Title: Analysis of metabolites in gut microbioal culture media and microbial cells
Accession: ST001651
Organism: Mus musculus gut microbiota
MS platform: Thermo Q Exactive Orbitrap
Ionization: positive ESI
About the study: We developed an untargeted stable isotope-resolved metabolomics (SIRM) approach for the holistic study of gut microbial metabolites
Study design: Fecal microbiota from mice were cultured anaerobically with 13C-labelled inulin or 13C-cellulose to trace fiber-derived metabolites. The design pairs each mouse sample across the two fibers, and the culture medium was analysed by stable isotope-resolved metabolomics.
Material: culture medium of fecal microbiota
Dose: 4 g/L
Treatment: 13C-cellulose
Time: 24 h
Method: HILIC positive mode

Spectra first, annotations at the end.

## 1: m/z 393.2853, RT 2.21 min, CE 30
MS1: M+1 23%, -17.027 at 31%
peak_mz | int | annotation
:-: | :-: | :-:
376.2587 | 100 | C21H34N3O3+
377.2620 | 27 | 
## 2: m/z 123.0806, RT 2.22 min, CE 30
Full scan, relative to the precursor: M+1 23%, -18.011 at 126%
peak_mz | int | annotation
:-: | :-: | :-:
53.0395 | 1 | C4H5+
55.0551 | 2 | C4H7+
57.0529 | 2 | 
57.0707 | 2 | C4H9+
67.0550 | 7 | C5H7+
69.0706 | 1 | 
74.0873 | 1 | 
75.0762 | 1 | 
76.0222 | 1 | 
76.0948 | 3 | 
79.0548 | 4 | C6H7+
81.0704 | 30 | C6H9+
82.0739 | 2 | 
91.0546 | 6 | C7H7+
92.0582 | 1 | 
93.0703 | 31 | C7H9+
94.0736 | 5 | 
95.0496 | 3 | C6H7O+
95.0859 | 10 | C7H11+
96.0892 | 1 | 
101.0696 | 2 | 
105.0450 | 1 | 
105.0702 | 4 | C8H9+
107.0858 | 1 | 
111.0651 | 1 | 
121.0285 | 2 | 
121.0649 | 7 | 
121.0843 | 2 | 
121.1013 | 8 | 
123.0805 | 100 | precursor
## 3: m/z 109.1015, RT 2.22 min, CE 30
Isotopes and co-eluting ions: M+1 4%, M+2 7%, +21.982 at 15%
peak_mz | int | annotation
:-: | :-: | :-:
53.0395 | 2 | 
55.0551 | 9 | C4H7+
65.0393 | 2 | 
67.0550 | 78 | C5H7+
68.0583 | 5 | 
69.0706 | 4 | C5H9+
79.0548 | 11 | C6H7+
81.0704 | 34 | C6H9+
82.0738 | 2 | 
91.0547 | 4 | 
105.0702 | 2 | 
107.0493 | 3 | 
107.0858 | 11 | 
109.1014 | 100 | precursor
## 4: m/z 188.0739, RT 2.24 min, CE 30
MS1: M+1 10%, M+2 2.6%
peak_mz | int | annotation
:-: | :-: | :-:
57.0343 | 3 | C3H5O+
57.0707 | 4 | C4H9+
58.9958 | 6 | C2H3S+
69.0706 | 2 | 
71.0499 | 6 | C4H7O+
72.0815 | 23 | C4H10N+
84.0813 | 53 | C5H10N+
85.0846 | 3 | 
86.0064 | 2 | C3H4NS+
86.0969 | 34 | C5H12N+
86.9904 | 14 | C3H3OS+
87.0905 | 2 | 
100.0219 | 2 | C4H6NS+
100.0937 | 2 | 
102.1093 | 2 | 
105.0007 | 22 | C3H5O2S+
109.1014 | 2 | 
113.0969 | 3 | C7H13O+
118.0863 | 16 | C5H12NO2+
119.0855 | 2 | 
128.1157 | 7 | 
132.1018 | 13 | 
133.1010 | 2 | 
141.1188 | 3 | 
142.0684 | 38 | C7H12NS+
142.1225 | 9 | 
143.0717 | 3 | 
143.1345 | 7 | 
145.1010 | 2 | 
147.1167 | 2 | 
149.0230 | 2 | 
167.0551 | 2 | 
171.1569 | 3 | 
186.1121 | 2 | 
186.1760 | 4 | 
188.0737 | 100 | precursor
## 5: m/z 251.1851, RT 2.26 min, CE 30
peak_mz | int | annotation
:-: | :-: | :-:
57.0344 | 7 | C3H5O+
59.0500 | 100 | C3H7O+
72.0717 | 7 | 
72.0814 | 4 | 
73.0654 | 6 | C4H9O+
87.0445 | 6 | C4H7O2+
87.0905 | 15 | 
89.0602 | 10 | C4H9O2+
90.0820 | 5 | 
95.0859 | 3 | 
100.0937 | 8 | 
101.0600 | 4 | C5H9O2+
102.1093 | 17 | 
109.1014 | 3 | 
113.0968 | 4 | 
115.1125 | 6 | C7H15O+
116.0884 | 3 | 
117.0547 | 6 | C5H9O3+
117.0911 | 12 | C6H13O2+
117.1281 | 9 | C7H17O+
120.0808 | 10 | 
122.0713 | 3 | 
123.0804 | 4 | C8H11O+
128.1157 | 6 | 
130.1313 | 10 | 
132.1469 | 4 | 
143.1346 | 6 | 
145.1502 | 8 | 
146.0632 | 40 | 
158.1535 | 4 | 
160.1692 | 3 | 
166.0860 | 7 | 
173.1725 | 5 | 
191.1426 | 6 | 
207.1598 | 5 | C10H23O4+
233.2483 | 10 | 
## 6: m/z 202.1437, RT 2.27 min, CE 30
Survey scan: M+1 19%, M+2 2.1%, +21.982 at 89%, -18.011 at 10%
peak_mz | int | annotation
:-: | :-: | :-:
57.0707 | 10 | C4H9+
69.0706 | 9 | C5H9+
70.0658 | 8 | C4H8N+
71.0498 | 15 | C4H7O+
72.0815 | 25 | C4H10N+
81.0704 | 8 | C6H9+
85.0653 | 10 | C5H9O+
86.0605 | 7 | C4H8NO+
86.0969 | 100 | C5H12N+
88.0398 | 9 | C3H6NO2+
95.0859 | 7 | C7H11+
98.0968 | 7 | C6H12N+
100.0760 | 28 | C5H10NO+
101.0600 | 9 | C5H9O2+
107.0857 | 6 | C8H11+
112.1123 | 7 | C7H14N+
113.0968 | 8 | C7H13O+
118.0863 | 19 | C5H12NO2+
128.1157 | 7 | 
130.0861 | 8 | C6H12NO2+
132.1018 | 53 | C6H14NO2+
141.1189 | 9 | 
143.1346 | 7 | 
144.1017 | 13 | C7H14NO2+
145.1009 | 7 | 
147.1166 | 7 | 
154.1224 | 29 | C9H16NO+
156.1018 | 7 | C8H14NO2+
156.1381 | 48 | C9H18NO+
157.1335 | 9 | 
158.1174 | 63 | C8H16NO2+
159.1165 | 8 | 
167.1064 | 8 | C10H15O2+
184.1694 | 7 | 
200.1279 | 21 | 
202.1434 | 8 | precursor
## 7: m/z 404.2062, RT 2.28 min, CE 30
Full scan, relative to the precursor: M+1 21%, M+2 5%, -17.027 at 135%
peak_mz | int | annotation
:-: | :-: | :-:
69.0342 | 13 | C4H5O+
70.0658 | 4 | 
72.0815 | 2 | 
83.0497 | 3 | 
85.0289 | 3 | 
86.0969 | 3 | 
93.0703 | 4 | 
105.0701 | 100 | C8H9+
106.0735 | 9 | 
111.0443 | 6 | C6H7O2+
116.0707 | 3 | 
119.0492 | 12 | C8H7O+
121.0649 | 53 | C8H9O+
122.0680 | 4 | 
129.0546 | 12 | C6H9O3+
146.0268 | 3 | 
147.0650 | 8 | C6H11O4+
## 8: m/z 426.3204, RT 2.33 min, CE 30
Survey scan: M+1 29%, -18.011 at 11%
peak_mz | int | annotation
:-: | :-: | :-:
70.0658 | 55 | 
72.0815 | 16 | 
81.0704 | 5 | C6H9+
84.0813 | 6 | 
86.0969 | 46 | 
95.0859 | 5 | C7H11+
109.1014 | 4 | C8H13+
110.0715 | 14 | 
116.0707 | 30 | 
131.1178 | 7 | 
145.1010 | 4 | C11H13+
147.1167 | 6 | C11H15+
156.0766 | 8 | 
159.1166 | 13 | C12H15+
161.1323 | 8 | C12H17+
165.0908 | 7 | C10H13O2+
173.1324 | 6 | C13H17+
183.1490 | 23 | 
193.1222 | 4 | C12H17O2+
197.1278 | 5 | 
199.1479 | 4 | C15H19+
207.1377 | 5 | C13H19O2+
211.1075 | 5 | 
211.1436 | 18 | 
213.1229 | 8 | 
213.1635 | 5 | C16H21+
215.1385 | 7 | 
217.1179 | 12 | 
314.1700 | 10 | 
319.2413 | 7 | 
337.2518 | 24 | C24H33O+
338.2552 | 7 | 
355.2623 | 100 | C24H35O2+
356.2656 | 28 | 
373.2729 | 20 | C24H37O3+
374.2764 | 6 | 
## 9: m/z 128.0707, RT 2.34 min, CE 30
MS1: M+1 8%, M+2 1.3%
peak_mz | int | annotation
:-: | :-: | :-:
55.0551 | 5 | C4H7+
69.0706 | 5 | C5H9+
72.0815 | 2 | 
82.0657 | 100 | C5H8N+
83.0690 | 6 | 
83.0861 | 2 | 
84.0813 | 5 | C5H10N+
86.0605 | 3 | 
86.0969 | 27 | 
96.0811 | 3 | 
100.0760 | 2 | 
111.0807 | 3 | 
128.0706 | 30 | precursor
## 10: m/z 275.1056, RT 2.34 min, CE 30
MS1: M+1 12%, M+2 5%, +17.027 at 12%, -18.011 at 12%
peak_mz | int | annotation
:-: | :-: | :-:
70.0658 | 44 | C4H8N+
72.0815 | 10 | C4H10N+
84.0813 | 14 | C5H10N+
86.0064 | 11 | C3H4NS+
86.0969 | 17 | C5H12N+
87.0905 | 4 | 
88.0398 | 36 | C3H6NO2+
89.1061 | 4 | 
98.0968 | 31 | C6H12N+
100.0218 | 6 | C4H6NS+
102.1093 | 5 | 
112.0759 | 5 | C6H10NO+
114.0826 | 18 | 
114.0914 | 6 | C6H12NO+
116.0707 | 8 | C5H10NO2+
116.0982 | 8 | 
116.1071 | 7 | C6H14NO+
117.1281 | 4 | C7H17O+
123.0791 | 6 | 
130.0862 | 9 | C6H12NO2+
132.0113 | 76 | C4H6NO2S+
132.1018 | 4 | C6H14NO2+
143.1177 | 27 | C7H15N2O+
144.1017 | 40 | C7H14NO2+
145.1053 | 4 | 
145.1244 | 26 | 
146.0268 | 8 | C5H8NO2S+
158.0744 | 5 | 
160.0298 | 8 | 
171.0220 | 7 | C6H7N2O2S+
173.1282 | 12 | C8H17N2O2+
227.0845 | 10 | C10H15N2O2S+
229.1001 | 100 | C10H17N2O2S+
230.1039 | 12 | 
257.0585 | 9 | 
275.1047 | 9 | precursor
## 11: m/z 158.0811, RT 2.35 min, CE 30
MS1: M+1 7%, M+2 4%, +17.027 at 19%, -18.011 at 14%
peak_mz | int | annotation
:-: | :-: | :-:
53.0394 | 2 | C4H5+
56.0503 | 3 | C3H6N+
69.0706 | 3 | C5H9+
70.0658 | 17 | C4H8N+
72.0814 | 8 | C4H10N+
84.0449 | 7 | C4H6NO+
84.0813 | 7 | C5H10N+
86.0605 | 5 | C4H8NO+
86.0969 | 24 | C5H12N+
87.0268 | 5 | 
89.1078 | 2 | 
95.0495 | 3 | C6H7O+
98.0604 | 14 | C5H8NO+
98.0967 | 3 | 
100.0760 | 6 | C5H10NO+
102.0917 | 4 | C5H12NO+
112.0217 | 4 | 
112.0759 | 61 | C6H10NO+
112.1122 | 5 | 
113.0170 | 5 | 
113.0711 | 4 | 
113.0792 | 6 | 
113.0969 | 2 | 
114.0373 | 4 | 
114.0551 | 4 | C5H8NO2+
114.0915 | 6 | C6H12NO+
116.0707 | 21 | C5H10NO2+
117.1024 | 2 | 
128.0705 | 6 | C6H10NO2+
130.0862 | 4 | C6H12NO2+
130.1136 | 2 | 
140.0704 | 9 | C7H10NO2+
141.0003 | 5 | 
156.0653 | 2 | 
156.1381 | 4 | 
158.0810 | 100 | precursor
## 12: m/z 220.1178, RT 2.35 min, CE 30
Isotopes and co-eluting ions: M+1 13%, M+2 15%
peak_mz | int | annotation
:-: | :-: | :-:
57.0707 | 3 | C4H9+
60.0452 | 15 | 
69.0706 | 4 | C5H9+
70.0658 | 3 | 
72.0451 | 8 | C3H6NO+
72.0815 | 12 | 
74.0607 | 20 | 
85.0653 | 6 | C5H9O+
86.0969 | 16 | C5H12N+
88.0761 | 3 | 
90.0554 | 100 | C3H8NO2+
91.0588 | 4 | 
98.0240 | 5 | C4H4NO2+
102.0375 | 4 | 
103.0756 | 9 | C5H11O2+
114.0825 | 6 | 
116.0344 | 15 | C4H6NO3+
118.0863 | 8 | 
124.0757 | 6 | C7H10NO+
132.0113 | 3 | 
132.1018 | 12 | 
135.0915 | 3 | 
142.0861 | 6 | C7H12NO2+
159.1293 | 4 | 
160.0425 | 3 | 
172.1328 | 3 | 
173.0377 | 5 | 
173.1283 | 10 | 
174.1122 | 6 | C8H16NO3+
175.0444 | 6 | 
175.0863 | 4 | 
176.1067 | 4 | 
184.0966 | 20 | C9H14NO3+
202.1071 | 30 | C9H16NO4+
203.1106 | 5 | 
220.1175 | 28 | precursor
## 13: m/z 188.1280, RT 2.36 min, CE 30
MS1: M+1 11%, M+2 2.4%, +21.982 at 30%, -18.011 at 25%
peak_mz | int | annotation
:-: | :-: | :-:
70.0658 | 10 | C4H8N+
72.0815 | 21 | C4H10N+
74.0607 | 6 | C3H8NO+
84.0813 | 17 | C5H10N+
85.0653 | 5 | C5H9O+
86.0605 | 10 | C4H8NO+
86.0969 | 47 | C5H12N+
98.0604 | 4 | C5H8NO+
100.0219 | 4 | 
100.0760 | 9 | C5H10NO+
102.0916 | 12 | C5H12NO+
112.0758 | 4 | 
114.0915 | 4 | C6H12NO+
116.0707 | 13 | C5H10NO2+
118.0863 | 6 | C5H12NO2+
128.1069 | 4 | 
130.0862 | 28 | C6H12NO2+
131.1178 | 3 | 
132.1018 | 9 | C6H14NO2+
139.0864 | 4 | 
140.0704 | 18 | C7H10NO2+
141.0737 | 4 | 
141.1019 | 3 | 
142.0321 | 4 | 
142.0684 | 7 | 
142.0861 | 7 | C7H12NO2+
142.1225 | 100 | C8H16NO+
143.1178 | 9 | 
143.1260 | 10 | 
144.0476 | 4 | 
144.1017 | 26 | C7H14NO2+
148.0966 | 4 | 
170.0633 | 4 | 
170.1173 | 4 | 
186.1125 | 4 | 
188.1278 | 10 | precursor
## 14: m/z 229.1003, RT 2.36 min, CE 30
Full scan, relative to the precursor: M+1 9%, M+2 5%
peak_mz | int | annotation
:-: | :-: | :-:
70.0658 | 25 | C4H8N+
86.0969 | 11 | C5H12N+
115.0867 | 3 | 
116.0707 | 16 | C5H10NO2+
125.0709 | 5 | C6H9N2O+
153.1020 | 2 | 
159.0762 | 3 | 
181.0968 | 100 | C9H13N2O2+
182.1003 | 10 | 
184.1078 | 4 | 
229.1001 | 7 | precursor
## 15: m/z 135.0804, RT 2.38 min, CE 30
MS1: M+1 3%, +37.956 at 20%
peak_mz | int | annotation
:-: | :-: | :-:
53.0395 | 13 | C4H5+
55.0187 | 5 | C3H3O+
59.0500 | 4 | C3H7O+
59.0685 | 2 | 
65.0064 | 2 | 
69.0342 | 8 | C4H5O+
72.0815 | 6 | 
73.0291 | 3 | 
73.0655 | 18 | 
74.0793 | 3 | 
74.0872 | 2 | 
75.0632 | 3 | 
79.0548 | 3 | 
87.0550 | 5 | 
87.0905 | 3 | 
87.1003 | 4 | 
88.0220 | 24 | 
88.0665 | 3 | 
89.0254 | 6 | 
89.0602 | 4 | 
91.0547 | 11 | C7H7+
93.0703 | 5 | C7H9+
95.0495 | 50 | C6H7O+
96.0529 | 4 | 
105.0450 | 11 | 
105.0702 | 3 | 
107.0494 | 97 | C7H7O+
107.0857 | 11 | C8H11+
108.0527 | 9 | 
116.0982 | 9 | 
117.1281 | 3 | 
119.0162 | 2 | 
119.0493 | 6 | C8H7O+
119.0856 | 23 | 
133.1236 | 2 | 
135.0803 | 100 | precursor
## 16: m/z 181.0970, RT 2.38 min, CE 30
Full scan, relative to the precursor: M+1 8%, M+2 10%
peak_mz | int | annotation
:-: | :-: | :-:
59.0500 | 1 | C3H7O+
62.0519 | 1 | 
70.0658 | 2 | C4H8N+
74.0518 | 2 | 
74.0792 | 1 | 
75.0551 | 1 | 
75.0632 | 1 | 
87.0098 | 1 | 
87.0445 | 5 | C4H7O2+
87.0549 | 2 | C3H7N2O+
89.0059 | 1 | 
92.0895 | 1 | 
96.0448 | 5 | C5H6NO+
105.0008 | 1 | 
115.0316 | 1 | 
117.0474 | 1 | 
118.1040 | 1 | 
120.0808 | 4 | C8H10N+
121.0647 | 1 | C8H9O+
123.0805 | 1 | C8H11O+
125.0709 | 5 | C6H9N2O+
133.0421 | 4 | 
134.0996 | 2 | 
135.0379 | 1 | 
136.0756 | 2 | C8H10NO+
136.1062 | 1 | 
138.0950 | 1 | 
139.0864 | 2 | C7H11N2O+
150.0492 | 1 | 
153.1021 | 2 | C8H13N2O+
153.1384 | 2 | 
163.0864 | 1 | C9H11N2O+
164.0704 | 1 | C9H10NO2+
165.0543 | 1 | 
179.0474 | 5 | 
181.0969 | 100 | precursor
## 17: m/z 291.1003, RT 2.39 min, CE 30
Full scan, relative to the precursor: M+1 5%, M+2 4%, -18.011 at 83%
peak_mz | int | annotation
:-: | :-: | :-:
70.0658 | 4 | 
72.0815 | 6 | C4H10N+
84.0813 | 2 | 
86.0969 | 5 | C5H12N+
100.0218 | 7 | C4H6NS+
105.0007 | 3 | 
114.0915 | 2 | 
114.1189 | 3 | 
116.0707 | 5 | C5H10NO2+
123.0791 | 22 | 
132.0113 | 5 | C4H6NO2S+
133.0147 | 3 | 
144.1018 | 2 | 
146.0268 | 100 | C5H8NO2S+
147.0303 | 6 | 
153.0185 | 2 | 
154.0432 | 2 | 
155.0510 | 5 | 
158.1174 | 3 | 
159.1400 | 13 | 
160.1241 | 12 | 
166.0861 | 3 | 
181.0968 | 3 | 
243.0793 | 3 | 
245.0949 | 7 | C10H17N2O3S+
291.0992 | 4 | precursor
## 18: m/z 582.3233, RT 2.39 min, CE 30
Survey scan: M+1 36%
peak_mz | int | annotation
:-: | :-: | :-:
70.0658 | 9 | C4H8N+
84.0813 | 9 | C5H10N+
129.1022 | 100 | C6H13N2O+
130.1054 | 6 | 
215.1387 | 26 | C10H19N2O3+
216.1423 | 2 | 
240.0975 | 3 | 
240.1337 | 8 | C11H18N3O3+
343.2332 | 4 | 
351.1655 | 4 | 
465.2447 | 4 | 
582.3234 | 6 | precursor

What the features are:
1 (393.2853): Tentative composition C21H37N4O3+.
Candidates for C21H33N3O3 [M+NH4]+, with the chance of each: CC(C)(C)C(=O)Nc1cc(NC(=O)C(C)(C)C)cc(NC(=O)C(C)(C)C)c1 0.46 | something else 0.54
2 (123.0806): The ion is C8H11O+.
3 (109.1015): The ion is C8H13+. Possibly formed in the source.
4 (188.0739): The ion is C8H14NO2S+.
5 (251.1851): Likely formula C12H26O5 ([M+H]+, ion C12H27O5+).
Candidates for C12H26O5 [M+H]+, with the chance of each: Tetrapropylene glycol, CC(O)COC(C)COC(C)COC(C)CO 0.10 | 3-[3-[3-(3-hydroxypropoxy)propoxy]propoxy]propan-1-ol, OCCCOCCCOCCCOCCCO 0.04 | something else 0.86
6 (202.1437): The ion is C10H20NO3+.
7 (404.2062): The ion is C22H30NO6+.
8 (426.3204): The ion is C24H44NO5+.
9 (128.0707): The ion is C6H10NO2+.
10 (275.1056): Likely formula C11H18N2O4S ([M+H]+, ion C11H19N2O4S+). Class: Carboxylic acids and derivatives.
11 (158.0811): Likely formula C7H11NO3 ([M+H]+, ion C7H12NO3+).
12 (220.1178): Level 3: C9H17NO5 | [M+H]+ | pantothenic acid or isomer | CC(C)(CO)C(O)C(=O)NCCC(=O)O
13 (188.1280): The ion is C9H18NO3+.
14 (229.1003): The ion is C10H17N2O2S+. Co-elutes with 10, which gives this ion as a fragment: possibly formed in the source.
15 (135.0804): The ion is C9H11O+.
16 (181.0970): The ion is C9H13N2O2+. Possibly formed in the source.
17 (291.1003): Likely formula C11H18N2O5S ([M+H]+, ion C11H19N2O5S+).
18 (582.3233): Likely formula C26H43N7O8 ([M+H]+, ion C26H44N7O8+).
Candidates for C26H43N7O8 [M+H]+, with the chance of each: CC(C)C(NC(=O)C1CCCN1C(=O)C(CCCCN)NC(=O)C(CCC(N)=O)NC(=O)C1CCC(=O)N1)C(=O)O (in silico) 0.21 | something else 0.79
